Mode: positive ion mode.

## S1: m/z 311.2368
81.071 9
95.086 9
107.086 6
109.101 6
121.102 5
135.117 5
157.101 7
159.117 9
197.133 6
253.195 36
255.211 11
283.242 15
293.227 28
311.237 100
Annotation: Ion formula probably C22H31O+. Confidence 0.50. tR 275 s.
Possible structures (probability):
CC(C=O)C1CCC2C3=CC=C4CC(O)CCC4(C)C3CCC21C as [M+H-H2O]+: 0.29
CC(C=O)C1CCC2C3C(O)C=C4CC(O)CCC4(C)C3CCC12C as [M+H-2H2O]+: 0.06
CC(C(=O)O)C1CCC2C3CCC4=CCC=CC4(C)C3CCC12C as [M+H-H2O]+: 0.06
other: 0.59
Assigned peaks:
311.237 C22H31O+ (precursor)
293.227 C22H29+ loss of H2O
283.242 C21H31+ loss of CO
255.211 C19H27+ loss of C3H4O
253.195 C19H25+ loss of C3H6O
197.133 C15H17+
159.117 C12H15+
157.101 C12H13+
135.117 C10H15+
121.102 C9H13+
109.101 C8H13+
107.086 C8H11+
95.086 C7H11+
81.071 C6H9+

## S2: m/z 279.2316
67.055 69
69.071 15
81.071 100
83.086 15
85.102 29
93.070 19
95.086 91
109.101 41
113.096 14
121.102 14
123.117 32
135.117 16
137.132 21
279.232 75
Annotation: The ion is C18H31O2+. Likely class: Fatty Acyls. Confidence 1.00. tR 277 s.
Assigned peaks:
279.232 C18H31O2+ (precursor)
137.132 C10H17+
135.117 C10H15+
123.117 C9H15+
121.102 C9H13+
113.096 C7H13O+
109.101 C8H13+
95.086 C7H11+
93.070 C7H9+
85.102 C6H13+
83.086 C6H11+
81.071 C6H9+
69.071 C5H9+
67.055 C5H7+

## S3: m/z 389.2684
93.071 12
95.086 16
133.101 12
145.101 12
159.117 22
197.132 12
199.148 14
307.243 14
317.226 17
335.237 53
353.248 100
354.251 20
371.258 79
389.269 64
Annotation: The ion is C24H37O4+. Likely class: Steroids and steroid derivatives. Confidence 1.00. tR 278 s.
Assigned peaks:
389.269 C24H37O4+ (precursor)
371.258 C24H35O3+ loss of H2O
353.248 C24H33O2+ loss of 2 H2O
335.237 C24H31O+ loss of 3 H2O
317.226 C24H29+ loss of H8O4
307.243 C23H31+ loss of CH6O4
199.148 C15H19+
197.132 C15H17+
159.117 C12H15+
145.101 C11H13+
133.101 C10H13+
95.086 C7H11+
93.071 C7H9+

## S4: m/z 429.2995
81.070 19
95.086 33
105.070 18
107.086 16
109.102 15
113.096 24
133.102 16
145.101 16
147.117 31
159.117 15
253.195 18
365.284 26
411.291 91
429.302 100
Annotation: The ion is C27H41O4+. Likely class: Steroids and steroid derivatives. Confidence 1.00. tR 279 s.
Assigned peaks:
429.302 C27H41O4+ (precursor)
411.291 C27H39O3+ loss of H2O
365.284 C26H37O+ loss of CH2O2 + H2O
253.195 C19H25+
159.117 C12H15+
147.117 C11H15+
145.101 C11H13+
133.102 C10H13+
113.096 C7H13O+
109.102 C8H13+
107.086 C8H11+
105.070 C8H9+
95.086 C7H11+
81.070 C6H9+

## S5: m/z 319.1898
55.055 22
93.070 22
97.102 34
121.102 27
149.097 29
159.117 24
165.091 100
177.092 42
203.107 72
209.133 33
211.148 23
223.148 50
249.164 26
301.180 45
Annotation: Ion formula probably C19H27O4+. Confidence 0.78. tR 279 s.
Assigned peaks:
301.180 C19H25O3+ loss of H2O
223.148 C17H19+ loss of C2H8O4
211.148 C16H19+
209.133 C16H17+
203.107 C13H15O2+
177.092 C11H13O2+
165.091 C10H13O2+
159.117 C12H15+
149.097 C10H13O+
121.102 C9H13+
97.102 C7H13+
93.070 C7H9+
55.055 C4H7+

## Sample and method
Species: Rattus norvegicus
Acquired on: Q Exactive
Run details: method: C18 reverse phase, positive mode, Q Exactive; extract: methanol-water methanol-water (1:1); strain: Sprague Dawley; latitude and longitude as deposited: 42.06 N, 87.67 W; treatment: control diet; sleep: sleep deprivation; time: time point 4; material: feces
Dataset: ONR Primary - Stool and Plasma
MassIVE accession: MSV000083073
